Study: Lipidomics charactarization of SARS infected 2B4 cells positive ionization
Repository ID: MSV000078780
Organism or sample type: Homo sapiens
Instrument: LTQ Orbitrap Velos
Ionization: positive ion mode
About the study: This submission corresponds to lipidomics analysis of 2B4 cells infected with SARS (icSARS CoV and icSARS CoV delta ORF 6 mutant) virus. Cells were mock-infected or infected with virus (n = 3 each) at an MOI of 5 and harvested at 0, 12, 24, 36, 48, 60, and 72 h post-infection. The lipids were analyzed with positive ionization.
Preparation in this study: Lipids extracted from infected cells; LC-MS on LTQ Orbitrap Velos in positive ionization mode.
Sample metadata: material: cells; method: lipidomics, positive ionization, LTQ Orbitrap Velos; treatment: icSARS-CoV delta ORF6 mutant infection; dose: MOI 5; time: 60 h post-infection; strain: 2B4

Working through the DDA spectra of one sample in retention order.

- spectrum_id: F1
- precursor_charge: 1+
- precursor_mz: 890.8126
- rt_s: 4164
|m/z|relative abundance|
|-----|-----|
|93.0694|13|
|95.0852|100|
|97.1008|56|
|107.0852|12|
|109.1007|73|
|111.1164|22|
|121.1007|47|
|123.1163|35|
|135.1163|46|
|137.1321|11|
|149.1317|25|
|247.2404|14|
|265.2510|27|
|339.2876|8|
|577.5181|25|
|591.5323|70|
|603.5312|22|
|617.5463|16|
[M+NH4]+ of TG 53:2, C56H104O6 (rule-based lipid annotation). Sum composition; the individual chains are not resolved.
Assigned peaks: 93.0694 = C7H9+; 95.0852 = C7H11+; 97.1008 = C7H13+; 107.0852 = C8H11+; 109.1007 = C8H13+; 111.1164 = C8H15+; 121.1007 = C9H13+; 123.1163 = C9H15+; 135.1163 = C10H15+; 137.1321 = C10H17+; 149.1317 = C11H17+; 247.2404 = C18H31+; 265.2510 = C18H33O+; 339.2876 = C21H39O3+; 577.5181 = C37H69O4+; 591.5323 = C38H71O4+; 603.5312 = C39H71O4+; 617.5463 = C40H73O4+

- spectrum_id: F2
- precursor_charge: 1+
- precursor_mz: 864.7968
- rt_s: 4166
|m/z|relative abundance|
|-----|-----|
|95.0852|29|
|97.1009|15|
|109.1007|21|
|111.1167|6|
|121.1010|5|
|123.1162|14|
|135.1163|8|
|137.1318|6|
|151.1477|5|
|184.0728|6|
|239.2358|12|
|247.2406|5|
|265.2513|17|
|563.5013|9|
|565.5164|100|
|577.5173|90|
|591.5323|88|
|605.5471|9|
triacylglycerol; TG 51:1; C54H102O6; [M+NH4]+.
Assigned peaks: 95.0852 = C7H11+; 97.1009 = C7H13+; 109.1007 = C8H13+; 111.1167 = C8H15+; 121.1010 = C9H13+; 123.1162 = C9H15+; 135.1163 = C10H15+; 137.1318 = C10H17+; 151.1477 = C11H19+; 239.2358 = C16H31O+; 247.2406 = C18H31+; 265.2513 = C18H33O+; 563.5013 = C36H67O4+; 565.5164 = C36H69O4+; 577.5173 = C37H69O4+; 591.5323 = C38H71O4+; 605.5471 = C39H73O4+

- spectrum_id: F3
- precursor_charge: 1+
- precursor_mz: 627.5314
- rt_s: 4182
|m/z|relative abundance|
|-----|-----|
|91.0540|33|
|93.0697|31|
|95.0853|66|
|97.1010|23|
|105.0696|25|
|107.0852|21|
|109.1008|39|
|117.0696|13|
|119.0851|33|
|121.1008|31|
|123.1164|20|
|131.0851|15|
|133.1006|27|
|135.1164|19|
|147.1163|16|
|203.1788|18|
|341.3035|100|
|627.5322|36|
Likely formula C41H72O5 ([M+H-H2O]+, ion C41H71O4+). Class: Glycerolipids. (p = 0.95).
Assigned peaks: 91.0540 = C7H7+; 93.0697 = C7H9+; 95.0853 = C7H11+; 97.1010 = C7H13+; 105.0696 = C8H9+; 107.0852 = C8H11+; 109.1008 = C8H13+; 117.0696 = C9H9+; 119.0851 = C9H11+; 121.1008 = C9H13+; 123.1164 = C9H15+; 131.0851 = C10H11+; 133.1006 = C10H13+; 135.1164 = C10H15+; 147.1163 = C11H15+; 203.1788 = C15H23+; 341.3035 = C21H41O3+; 627.5322 = precursor

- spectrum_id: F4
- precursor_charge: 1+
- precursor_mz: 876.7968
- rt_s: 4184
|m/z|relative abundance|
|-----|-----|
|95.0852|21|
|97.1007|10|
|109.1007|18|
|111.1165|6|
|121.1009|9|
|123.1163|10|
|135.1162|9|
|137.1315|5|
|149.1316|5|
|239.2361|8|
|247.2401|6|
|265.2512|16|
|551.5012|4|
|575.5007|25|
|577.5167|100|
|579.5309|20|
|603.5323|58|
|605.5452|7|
Level 3: TG 52:2 | C55H102O6 | [M+NH4]+.
Assigned peaks: 95.0852 = C7H11+; 97.1007 = C7H13+; 109.1007 = C8H13+; 111.1165 = C8H15+; 121.1009 = C9H13+; 123.1163 = C9H15+; 135.1162 = C10H15+; 137.1315 = C10H17+; 149.1316 = C11H17+; 239.2361 = C16H31O+; 247.2401 = C18H31+; 265.2512 = C18H33O+; 551.5012 = C35H67O4+; 575.5007 = C37H67O4+; 577.5167 = C37H69O4+; 579.5309 = C37H71O4+; 603.5323 = C39H71O4+

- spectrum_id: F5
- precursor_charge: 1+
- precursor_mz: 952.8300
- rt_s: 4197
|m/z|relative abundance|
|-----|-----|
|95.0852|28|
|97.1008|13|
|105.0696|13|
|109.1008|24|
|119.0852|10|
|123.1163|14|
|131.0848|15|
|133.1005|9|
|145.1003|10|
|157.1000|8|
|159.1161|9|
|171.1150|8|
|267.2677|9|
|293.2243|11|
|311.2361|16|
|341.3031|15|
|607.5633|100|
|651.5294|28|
[M+NH4]+ of TG 58:6, C61H106O6 (rule-based lipid annotation). Only the total of carbons and double bonds is known.
Assigned peaks: 95.0852 = C7H11+; 97.1008 = C7H13+; 105.0696 = C8H9+; 109.1008 = C8H13+; 119.0852 = C9H11+; 123.1163 = C9H15+; 131.0848 = C10H11+; 133.1005 = C10H13+; 145.1003 = C11H13+; 157.1000 = C12H13+; 159.1161 = C12H15+; 267.2677 = C18H35O+; 293.2243 = C22H29+; 311.2361 = C22H31O+; 341.3031 = C21H41O3+; 607.5633 = C39H75O4+; 651.5294 = C43H71O4+

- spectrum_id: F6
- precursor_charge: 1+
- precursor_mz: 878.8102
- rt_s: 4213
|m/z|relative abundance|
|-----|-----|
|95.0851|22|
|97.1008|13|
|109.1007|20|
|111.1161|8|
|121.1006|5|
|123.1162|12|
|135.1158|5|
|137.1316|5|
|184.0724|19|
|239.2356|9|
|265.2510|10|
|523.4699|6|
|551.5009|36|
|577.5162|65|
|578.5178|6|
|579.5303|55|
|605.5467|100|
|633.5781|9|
Lipid: TG 52:1 (C55H104O6, [M+NH4]+). Only the total of carbons and double bonds is known.
Assigned peaks: 95.0851 = C7H11+; 97.1008 = C7H13+; 109.1007 = C8H13+; 111.1161 = C8H15+; 121.1006 = C9H13+; 123.1162 = C9H15+; 135.1158 = C10H15+; 137.1316 = C10H17+; 239.2356 = C16H31O+; 265.2510 = C18H33O+; 523.4699 = C33H63O4+; 551.5009 = C35H67O4+; 577.5162 = C37H69O4+; 579.5303 = C37H71O4+; 605.5467 = C39H73O4+; 633.5781 = C41H77O4+

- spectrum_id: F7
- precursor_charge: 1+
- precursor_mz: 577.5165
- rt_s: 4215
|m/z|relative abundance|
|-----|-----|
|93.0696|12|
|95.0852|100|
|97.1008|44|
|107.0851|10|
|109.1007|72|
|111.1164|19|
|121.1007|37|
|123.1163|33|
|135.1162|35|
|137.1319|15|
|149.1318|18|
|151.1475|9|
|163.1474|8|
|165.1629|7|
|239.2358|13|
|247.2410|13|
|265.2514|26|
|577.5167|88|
The ion is C37H69O4+. (p = 1.00).
Assigned peaks: 93.0696 = C7H9+; 95.0852 = C7H11+; 97.1008 = C7H13+; 107.0851 = C8H11+; 109.1007 = C8H13+; 111.1164 = C8H15+; 121.1007 = C9H13+; 123.1163 = C9H15+; 135.1162 = C10H15+; 137.1319 = C10H17+; 149.1318 = C11H17+; 151.1475 = C11H19+; 163.1474 = C12H19+; 165.1629 = C12H21+; 239.2358 = C16H31O+; 247.2410 = C18H31+; 265.2514 = C18H33O+; 577.5167 = precursor

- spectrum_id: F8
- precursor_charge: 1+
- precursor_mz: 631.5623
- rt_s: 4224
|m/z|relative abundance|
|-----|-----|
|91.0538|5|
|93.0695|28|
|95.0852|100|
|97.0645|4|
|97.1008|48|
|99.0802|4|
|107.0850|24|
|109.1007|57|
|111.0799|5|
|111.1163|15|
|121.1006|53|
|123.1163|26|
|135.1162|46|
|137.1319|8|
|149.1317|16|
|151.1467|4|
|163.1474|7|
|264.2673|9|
Best ion formula, uncertain: C41H75O4+.
Assigned peaks: 91.0538 = C7H7+; 93.0695 = C7H9+; 95.0852 = C7H11+; 97.1008 = C7H13+; 107.0850 = C8H11+; 109.1007 = C8H13+; 111.0799 = C7H11O+; 111.1163 = C8H15+; 121.1006 = C9H13+; 123.1163 = C9H15+; 135.1162 = C10H15+; 137.1319 = C10H17+; 149.1317 = C11H17+; 151.1467 = C11H19+; 163.1474 = C12H19+

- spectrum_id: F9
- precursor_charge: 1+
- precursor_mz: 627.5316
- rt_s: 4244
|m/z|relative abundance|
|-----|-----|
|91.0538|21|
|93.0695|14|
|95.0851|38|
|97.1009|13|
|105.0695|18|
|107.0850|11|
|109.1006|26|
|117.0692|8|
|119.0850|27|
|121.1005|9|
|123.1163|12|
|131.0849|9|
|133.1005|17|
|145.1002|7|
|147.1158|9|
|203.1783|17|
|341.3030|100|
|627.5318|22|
Likely formula C41H72O5 ([M+H-H2O]+, ion C41H71O4+). (p = 0.95).
Assigned peaks: 91.0538 = C7H7+; 93.0695 = C7H9+; 95.0851 = C7H11+; 97.1009 = C7H13+; 105.0695 = C8H9+; 107.0850 = C8H11+; 109.1006 = C8H13+; 117.0692 = C9H9+; 119.0850 = C9H11+; 121.1005 = C9H13+; 123.1163 = C9H15+; 131.0849 = C10H11+; 133.1005 = C10H13+; 145.1002 = C11H13+; 147.1158 = C11H15+; 203.1783 = C15H23+; 341.3030 = C21H41O3+; 627.5318 = precursor

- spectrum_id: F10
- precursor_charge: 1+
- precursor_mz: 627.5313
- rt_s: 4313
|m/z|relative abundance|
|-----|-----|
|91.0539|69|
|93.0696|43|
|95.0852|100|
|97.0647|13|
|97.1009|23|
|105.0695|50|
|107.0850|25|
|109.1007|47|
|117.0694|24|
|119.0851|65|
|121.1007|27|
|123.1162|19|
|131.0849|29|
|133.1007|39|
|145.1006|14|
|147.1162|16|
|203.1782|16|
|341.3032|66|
Likely formula C41H72O5 ([M+H-H2O]+, ion C41H71O4+). (p = 0.94).
Assigned peaks: 91.0539 = C7H7+; 93.0696 = C7H9+; 95.0852 = C7H11+; 97.0647 = C6H9O+; 97.1009 = C7H13+; 105.0695 = C8H9+; 107.0850 = C8H11+; 109.1007 = C8H13+; 117.0694 = C9H9+; 119.0851 = C9H11+; 121.1007 = C9H13+; 123.1162 = C9H15+; 131.0849 = C10H11+; 133.1007 = C10H13+; 145.1006 = C11H13+; 147.1162 = C11H15+; 203.1782 = C15H23+; 341.3032 = C21H41O3+

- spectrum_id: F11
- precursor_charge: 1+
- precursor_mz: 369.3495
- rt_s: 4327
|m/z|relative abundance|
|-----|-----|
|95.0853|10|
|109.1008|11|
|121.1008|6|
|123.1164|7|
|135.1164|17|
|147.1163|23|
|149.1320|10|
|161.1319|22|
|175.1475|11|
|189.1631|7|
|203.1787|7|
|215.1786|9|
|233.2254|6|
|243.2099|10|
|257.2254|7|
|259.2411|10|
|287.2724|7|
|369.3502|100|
The ion is C27H45+. (p = 1.00).
Assigned peaks: 95.0853 = C7H11+; 109.1008 = C8H13+; 121.1008 = C9H13+; 123.1164 = C9H15+; 135.1164 = C10H15+; 147.1163 = C11H15+; 149.1320 = C11H17+; 161.1319 = C12H17+; 175.1475 = C13H19+ loss of C14H26; 189.1631 = C14H21+ loss of C13H24; 203.1787 = C15H23+ loss of C12H22; 215.1786 = C16H23+ loss of C11H22; 233.2254 = C17H29+ loss of C10H16; 243.2099 = C18H27+ loss of C9H18; 257.2254 = C19H29+ loss of C8H16; 259.2411 = C19H31+ loss of C8H14; 287.2724 = C21H35+ loss of C6H10; 369.3502 = precursor

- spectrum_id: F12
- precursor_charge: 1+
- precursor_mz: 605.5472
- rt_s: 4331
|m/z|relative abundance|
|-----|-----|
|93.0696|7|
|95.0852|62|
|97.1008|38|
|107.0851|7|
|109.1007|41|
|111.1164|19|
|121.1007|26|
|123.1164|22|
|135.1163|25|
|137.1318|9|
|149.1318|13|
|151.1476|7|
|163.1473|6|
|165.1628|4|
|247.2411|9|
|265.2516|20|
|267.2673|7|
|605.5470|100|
Likely formula C39H74O5 ([M+H-H2O]+, ion C39H73O4+). (p = 0.95).
Assigned peaks: 93.0696 = C7H9+; 95.0852 = C7H11+; 97.1008 = C7H13+; 107.0851 = C8H11+; 109.1007 = C8H13+; 111.1164 = C8H15+; 121.1007 = C9H13+; 123.1164 = C9H15+; 135.1163 = C10H15+; 137.1318 = C10H17+; 149.1318 = C11H17+; 151.1476 = C11H19+; 163.1473 = C12H19+; 165.1628 = C12H21+; 247.2411 = C18H31+; 265.2516 = C18H33O+; 267.2673 = C18H35O+; 605.5470 = precursor

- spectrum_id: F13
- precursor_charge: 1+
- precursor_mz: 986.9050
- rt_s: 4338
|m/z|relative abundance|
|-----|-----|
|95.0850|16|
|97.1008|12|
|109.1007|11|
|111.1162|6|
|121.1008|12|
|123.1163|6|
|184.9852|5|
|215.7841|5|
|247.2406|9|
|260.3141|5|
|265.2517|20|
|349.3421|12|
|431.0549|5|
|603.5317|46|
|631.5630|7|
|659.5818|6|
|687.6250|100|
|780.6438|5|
triacylglycerol; TG 60:3; C63H116O6; [M+NH4]+.
Assigned peaks: 95.0850 = C7H11+; 97.1008 = C7H13+; 109.1007 = C8H13+; 111.1162 = C8H15+; 121.1008 = C9H13+; 123.1163 = C9H15+; 247.2406 = C18H31+; 265.2517 = C18H33O+; 603.5317 = C39H71O4+; 631.5630 = C41H75O4+; 687.6250 = C45H83O4+

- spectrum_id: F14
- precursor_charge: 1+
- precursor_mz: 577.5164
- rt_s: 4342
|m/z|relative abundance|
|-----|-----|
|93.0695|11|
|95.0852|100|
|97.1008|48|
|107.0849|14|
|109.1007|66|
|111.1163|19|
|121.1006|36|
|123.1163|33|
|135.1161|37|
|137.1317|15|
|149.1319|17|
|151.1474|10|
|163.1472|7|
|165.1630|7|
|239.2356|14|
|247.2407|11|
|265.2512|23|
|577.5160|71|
The ion is C37H69O4+. Class: Glycerolipids. (p = 1.00).
Assigned peaks: 93.0695 = C7H9+; 95.0852 = C7H11+; 97.1008 = C7H13+; 107.0849 = C8H11+; 109.1007 = C8H13+; 111.1163 = C8H15+; 121.1006 = C9H13+; 123.1163 = C9H15+; 135.1161 = C10H15+; 137.1317 = C10H17+; 149.1319 = C11H17+; 151.1474 = C11H19+; 163.1472 = C12H19+; 165.1630 = C12H21+; 239.2356 = C16H31O+; 247.2407 = C18H31+; 265.2512 = C18H33O+; 577.5160 = precursor

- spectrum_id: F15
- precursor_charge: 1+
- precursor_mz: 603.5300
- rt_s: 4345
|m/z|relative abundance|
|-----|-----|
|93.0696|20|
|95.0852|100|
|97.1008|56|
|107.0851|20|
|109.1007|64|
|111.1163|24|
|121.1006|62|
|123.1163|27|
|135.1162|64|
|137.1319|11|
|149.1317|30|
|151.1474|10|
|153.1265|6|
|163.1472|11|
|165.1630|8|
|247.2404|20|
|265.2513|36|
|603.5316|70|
Likely formula C39H72O5 ([M+H-H2O]+, ion C39H71O4+). Class: Glycerolipids. (p = 0.96).
Assigned peaks: 93.0696 = C7H9+; 95.0852 = C7H11+; 97.1008 = C7H13+; 107.0851 = C8H11+; 109.1007 = C8H13+; 111.1163 = C8H15+; 121.1006 = C9H13+; 123.1163 = C9H15+; 135.1162 = C10H15+; 137.1319 = C10H17+; 149.1317 = C11H17+; 151.1474 = C11H19+; 153.1265 = C10H17O+; 163.1472 = C12H19+; 165.1630 = C12H21+; 247.2404 = C18H31+; 265.2513 = C18H33O+; 603.5316 = precursor

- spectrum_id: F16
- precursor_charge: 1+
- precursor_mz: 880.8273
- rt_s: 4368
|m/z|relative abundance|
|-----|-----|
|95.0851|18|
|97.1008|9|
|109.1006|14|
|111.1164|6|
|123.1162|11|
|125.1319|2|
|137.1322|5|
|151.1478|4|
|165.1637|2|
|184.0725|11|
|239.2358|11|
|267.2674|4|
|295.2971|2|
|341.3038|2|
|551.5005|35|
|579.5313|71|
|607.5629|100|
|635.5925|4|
Lipid: TG 52:0 (C55H106O6, [M+NH4]+).
Assigned peaks: 95.0851 = C7H11+; 97.1008 = C7H13+; 109.1006 = C8H13+; 111.1164 = C8H15+; 123.1162 = C9H15+; 137.1322 = C10H17+; 239.2358 = C16H31O+; 267.2674 = C18H35O+; 551.5005 = C35H67O4+; 579.5313 = C37H71O4+; 607.5629 = C39H75O4+; 635.5925 = C41H79O4+

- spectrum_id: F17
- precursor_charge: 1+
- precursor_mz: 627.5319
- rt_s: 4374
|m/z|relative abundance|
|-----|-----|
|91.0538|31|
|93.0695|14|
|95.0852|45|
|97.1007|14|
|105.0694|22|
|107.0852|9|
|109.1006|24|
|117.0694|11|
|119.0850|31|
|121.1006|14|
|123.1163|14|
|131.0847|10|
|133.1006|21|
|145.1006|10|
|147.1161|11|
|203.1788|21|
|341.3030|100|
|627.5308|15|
Likely formula C41H72O5 ([M+H-H2O]+, ion C41H71O4+). (p = 0.95).
Assigned peaks: 91.0538 = C7H7+; 93.0695 = C7H9+; 95.0852 = C7H11+; 97.1007 = C7H13+; 105.0694 = C8H9+; 107.0852 = C8H11+; 109.1006 = C8H13+; 117.0694 = C9H9+; 119.0850 = C9H11+; 121.1006 = C9H13+; 123.1163 = C9H15+; 131.0847 = C10H11+; 133.1006 = C10H13+; 145.1006 = C11H13+; 147.1161 = C11H15+; 203.1788 = C15H23+; 341.3030 = C21H41O3+; 627.5308 = precursor

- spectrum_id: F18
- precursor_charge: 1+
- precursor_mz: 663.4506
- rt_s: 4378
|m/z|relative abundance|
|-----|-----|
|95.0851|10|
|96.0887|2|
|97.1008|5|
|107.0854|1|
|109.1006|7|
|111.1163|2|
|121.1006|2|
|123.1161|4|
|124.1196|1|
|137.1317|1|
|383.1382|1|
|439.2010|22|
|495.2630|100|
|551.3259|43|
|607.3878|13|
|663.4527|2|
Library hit: Tris(2,4-di-tert-butylphenyl)phosphate; C42H63O4P; [M+H]+; CC(C)(C)c1ccc(OP(=O)(Oc2ccc(C(C)(C)C)cc2C(C)(C)C)Oc2ccc(C(C)(C)C)cc2C(C)(C)C)c(C(C)(C)C)c1. A positional isomer or stereoisomer could give the same spectrum.
Assigned peaks: 383.1382 = C22H24O4P+; 439.2010 = C26H32O4P+; 495.2630 = C30H40O4P+ loss of C12H24; 551.3259 = C34H48O4P+ loss of C8H16; 607.3878 = C38H56O4P+ loss of C4H8; 663.4527 = precursor

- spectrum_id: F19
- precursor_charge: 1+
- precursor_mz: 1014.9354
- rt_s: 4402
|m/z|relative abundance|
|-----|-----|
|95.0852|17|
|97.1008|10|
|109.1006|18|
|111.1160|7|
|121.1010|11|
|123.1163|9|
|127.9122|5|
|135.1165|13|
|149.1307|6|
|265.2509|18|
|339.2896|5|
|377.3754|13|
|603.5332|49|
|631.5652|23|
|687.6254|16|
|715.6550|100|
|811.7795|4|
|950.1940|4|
[M+NH4]+ of TG 62:3, C65H120O6 (rule-based lipid annotation). Sum composition; the individual chains are not resolved.
Assigned peaks: 95.0852 = C7H11+; 97.1008 = C7H13+; 109.1006 = C8H13+; 111.1160 = C8H15+; 121.1010 = C9H13+; 123.1163 = C9H15+; 135.1165 = C10H15+; 265.2509 = C18H33O+; 377.3754 = C26H49O+; 603.5332 = C39H71O4+; 631.5652 = C41H75O4+; 687.6254 = C45H83O4+; 715.6550 = C47H87O4+

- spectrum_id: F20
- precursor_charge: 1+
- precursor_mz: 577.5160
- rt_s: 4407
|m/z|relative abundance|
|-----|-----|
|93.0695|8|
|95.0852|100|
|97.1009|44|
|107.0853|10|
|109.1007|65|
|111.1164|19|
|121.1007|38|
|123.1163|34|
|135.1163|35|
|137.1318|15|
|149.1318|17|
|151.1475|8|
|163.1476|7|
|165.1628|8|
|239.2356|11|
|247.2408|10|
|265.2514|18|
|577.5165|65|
The ion is C37H69O4+. Class: Glycerolipids. (p = 1.00).
Assigned peaks: 93.0695 = C7H9+; 95.0852 = C7H11+; 97.1009 = C7H13+; 107.0853 = C8H11+; 109.1007 = C8H13+; 111.1164 = C8H15+; 121.1007 = C9H13+; 123.1163 = C9H15+; 135.1163 = C10H15+; 137.1318 = C10H17+; 149.1318 = C11H17+; 151.1475 = C11H19+; 163.1476 = C12H19+; 165.1628 = C12H21+; 239.2356 = C16H31O+; 247.2408 = C18H31+; 265.2514 = C18H33O+; 577.5165 = precursor

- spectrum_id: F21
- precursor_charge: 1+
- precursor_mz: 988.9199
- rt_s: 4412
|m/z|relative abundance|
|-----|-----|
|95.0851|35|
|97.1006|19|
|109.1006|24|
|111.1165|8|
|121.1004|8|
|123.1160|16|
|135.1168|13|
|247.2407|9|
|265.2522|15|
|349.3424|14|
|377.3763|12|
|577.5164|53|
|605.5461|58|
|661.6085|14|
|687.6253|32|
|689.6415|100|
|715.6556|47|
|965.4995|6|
[M+NH4]+ of TG 60:2, C63H118O6 (rule-based lipid annotation). Sum composition; the individual chains are not resolved.
Assigned peaks: 95.0851 = C7H11+; 97.1006 = C7H13+; 109.1006 = C8H13+; 111.1165 = C8H15+; 121.1004 = C9H13+; 123.1160 = C9H15+; 135.1168 = C10H15+; 247.2407 = C18H31+; 265.2522 = C18H33O+; 377.3763 = C26H49O+; 577.5164 = C37H69O4+; 605.5461 = C39H73O4+; 661.6085 = C43H81O4+; 687.6253 = C45H83O4+; 689.6415 = C45H85O4+; 715.6556 = C47H87O4+

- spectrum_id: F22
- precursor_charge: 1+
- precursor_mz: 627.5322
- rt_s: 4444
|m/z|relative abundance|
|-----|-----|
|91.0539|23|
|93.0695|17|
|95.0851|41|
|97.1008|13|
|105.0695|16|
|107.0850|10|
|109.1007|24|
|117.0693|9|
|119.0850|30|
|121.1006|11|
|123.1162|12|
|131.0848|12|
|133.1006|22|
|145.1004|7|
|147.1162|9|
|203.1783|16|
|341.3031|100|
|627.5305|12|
Likely formula C41H72O5 ([M+H-H2O]+, ion C41H71O4+). (p = 0.95).
Assigned peaks: 91.0539 = C7H7+; 93.0695 = C7H9+; 95.0851 = C7H11+; 97.1008 = C7H13+; 105.0695 = C8H9+; 107.0850 = C8H11+; 109.1007 = C8H13+; 117.0693 = C9H9+; 119.0850 = C9H11+; 121.1006 = C9H13+; 123.1162 = C9H15+; 131.0848 = C10H11+; 133.1006 = C10H13+; 145.1004 = C11H13+; 147.1162 = C11H15+; 203.1783 = C15H23+; 341.3031 = C21H41O3+; 627.5305 = precursor

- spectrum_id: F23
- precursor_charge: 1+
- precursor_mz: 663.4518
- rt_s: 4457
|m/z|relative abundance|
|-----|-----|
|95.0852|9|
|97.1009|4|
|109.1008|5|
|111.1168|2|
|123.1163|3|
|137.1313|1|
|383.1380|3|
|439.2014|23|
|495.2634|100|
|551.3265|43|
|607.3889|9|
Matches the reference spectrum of Tris(2,4-di-tert-butylphenyl)phosphate. Formula C42H63O4P, ion [M+H]+, structure CC(C)(C)c1ccc(OP(=O)(Oc2ccc(C(C)(C)C)cc2C(C)(C)C)Oc2ccc(C(C)(C)C)cc2C(C)(C)C)c(C(C)(C)C)c1. Isomers are not excluded.
Assigned peaks: 383.1380 = C22H24O4P+; 439.2014 = C26H32O4P+; 495.2634 = C30H40O4P+ loss of C12H24; 551.3265 = C34H48O4P+ loss of C8H16; 607.3889 = C38H56O4P+ loss of C4H8

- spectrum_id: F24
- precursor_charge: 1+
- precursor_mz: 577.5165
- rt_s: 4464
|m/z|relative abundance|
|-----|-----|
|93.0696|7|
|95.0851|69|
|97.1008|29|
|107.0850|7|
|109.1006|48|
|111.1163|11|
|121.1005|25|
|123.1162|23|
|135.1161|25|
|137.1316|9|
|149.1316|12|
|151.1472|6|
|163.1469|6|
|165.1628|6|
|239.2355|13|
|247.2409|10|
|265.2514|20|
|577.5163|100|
The ion is C37H69O4+. (p = 1.00).
Assigned peaks: 93.0696 = C7H9+; 95.0851 = C7H11+; 97.1008 = C7H13+; 107.0850 = C8H11+; 109.1006 = C8H13+; 111.1163 = C8H15+; 121.1005 = C9H13+; 123.1162 = C9H15+; 135.1161 = C10H15+; 137.1316 = C10H17+; 149.1316 = C11H17+; 151.1472 = C11H19+; 163.1469 = C12H19+; 165.1628 = C12H21+; 239.2355 = C16H31O+; 247.2409 = C18H31+; 265.2514 = C18H33O+; 577.5163 = precursor

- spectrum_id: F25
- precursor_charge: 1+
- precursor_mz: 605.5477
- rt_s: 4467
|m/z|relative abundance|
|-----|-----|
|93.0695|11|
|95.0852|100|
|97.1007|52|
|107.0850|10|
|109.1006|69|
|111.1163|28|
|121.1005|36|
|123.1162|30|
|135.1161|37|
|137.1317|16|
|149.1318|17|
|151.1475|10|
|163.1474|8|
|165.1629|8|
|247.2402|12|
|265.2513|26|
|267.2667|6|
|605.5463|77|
Likely formula C39H74O5 ([M+H-H2O]+, ion C39H73O4+). (p = 0.95).
Assigned peaks: 93.0695 = C7H9+; 95.0852 = C7H11+; 97.1007 = C7H13+; 107.0850 = C8H11+; 109.1006 = C8H13+; 111.1163 = C8H15+; 121.1005 = C9H13+; 123.1162 = C9H15+; 135.1161 = C10H15+; 137.1317 = C10H17+; 149.1318 = C11H17+; 151.1475 = C11H19+; 163.1474 = C12H19+; 165.1629 = C12H21+; 247.2402 = C18H31+; 265.2513 = C18H33O+; 267.2667 = C18H35O+; 605.5463 = precursor

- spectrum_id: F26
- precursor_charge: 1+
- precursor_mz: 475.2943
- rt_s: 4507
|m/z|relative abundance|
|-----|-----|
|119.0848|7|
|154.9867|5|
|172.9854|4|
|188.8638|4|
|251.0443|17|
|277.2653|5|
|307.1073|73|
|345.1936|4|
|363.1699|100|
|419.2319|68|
Likely formula C28H43O4P ([M+H]+, ion C28H44O4P+). (p = 0.99).
Assigned peaks: 119.0848 = C9H11+; 307.1073 = C16H20O4P+ loss of C12H24; 363.1699 = C20H28O4P+ loss of C8H16; 419.2319 = C24H36O4P+ loss of C4H8
Chance of each structure for C28H43O4P [M+H]+: bis(2,4-ditert-butylphenyl) hydrogen phosphate, CC(C)(C)c1ccc(OP(=O)(O)Oc2ccc(C(C)(C)C)cc2C(C)(C)C)c(C(C)(C)C)c1 0.35; other 0.65

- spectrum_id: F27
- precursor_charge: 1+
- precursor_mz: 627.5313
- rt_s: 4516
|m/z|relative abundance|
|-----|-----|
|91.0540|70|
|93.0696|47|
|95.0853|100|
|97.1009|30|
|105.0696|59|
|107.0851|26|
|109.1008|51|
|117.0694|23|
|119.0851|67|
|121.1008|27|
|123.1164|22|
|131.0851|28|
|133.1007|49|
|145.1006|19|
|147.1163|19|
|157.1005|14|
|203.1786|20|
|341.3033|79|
Likely formula C41H72O5 ([M+H-H2O]+, ion C41H71O4+). Class: Glycerolipids. (p = 0.95).
Assigned peaks: 91.0540 = C7H7+; 93.0696 = C7H9+; 95.0853 = C7H11+; 97.1009 = C7H13+; 105.0696 = C8H9+; 107.0851 = C8H11+; 109.1008 = C8H13+; 117.0694 = C9H9+; 119.0851 = C9H11+; 121.1008 = C9H13+; 123.1164 = C9H15+; 131.0851 = C10H11+; 133.1007 = C10H13+; 145.1006 = C11H13+; 147.1163 = C11H15+; 157.1005 = C12H13+; 203.1786 = C15H23+; 341.3033 = C21H41O3+

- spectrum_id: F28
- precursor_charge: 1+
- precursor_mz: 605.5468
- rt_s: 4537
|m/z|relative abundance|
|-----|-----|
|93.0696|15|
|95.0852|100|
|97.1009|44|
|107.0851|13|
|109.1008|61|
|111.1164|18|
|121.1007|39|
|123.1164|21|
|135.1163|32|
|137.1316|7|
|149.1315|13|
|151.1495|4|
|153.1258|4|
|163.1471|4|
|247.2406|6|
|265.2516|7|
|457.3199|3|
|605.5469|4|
Likely formula C39H74O5 ([M+H-H2O]+, ion C39H73O4+). (p = 0.93).
Assigned peaks: 93.0696 = C7H9+; 95.0852 = C7H11+; 97.1009 = C7H13+; 107.0851 = C8H11+; 109.1008 = C8H13+; 111.1164 = C8H15+; 121.1007 = C9H13+; 123.1164 = C9H15+; 135.1163 = C10H15+; 137.1316 = C10H17+; 149.1315 = C11H17+; 153.1258 = C10H17O+; 163.1471 = C12H19+; 247.2406 = C18H31+; 265.2516 = C18H33O+; 605.5469 = precursor

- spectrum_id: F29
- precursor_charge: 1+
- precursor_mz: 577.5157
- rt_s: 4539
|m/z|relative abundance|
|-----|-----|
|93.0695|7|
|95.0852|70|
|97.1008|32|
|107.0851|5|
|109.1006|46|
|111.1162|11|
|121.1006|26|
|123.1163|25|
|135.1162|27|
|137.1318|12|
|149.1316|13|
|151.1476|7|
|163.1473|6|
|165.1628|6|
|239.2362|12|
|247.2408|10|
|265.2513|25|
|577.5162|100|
The ion is C37H69O4+. (p = 1.00).
Assigned peaks: 93.0695 = C7H9+; 95.0852 = C7H11+; 97.1008 = C7H13+; 107.0851 = C8H11+; 109.1006 = C8H13+; 111.1162 = C8H15+; 121.1006 = C9H13+; 123.1163 = C9H15+; 135.1162 = C10H15+; 137.1318 = C10H17+; 149.1316 = C11H17+; 151.1476 = C11H19+; 163.1473 = C12H19+; 165.1628 = C12H21+; 239.2362 = C16H31O+; 247.2408 = C18H31+; 265.2513 = C18H33O+; 577.5162 = precursor
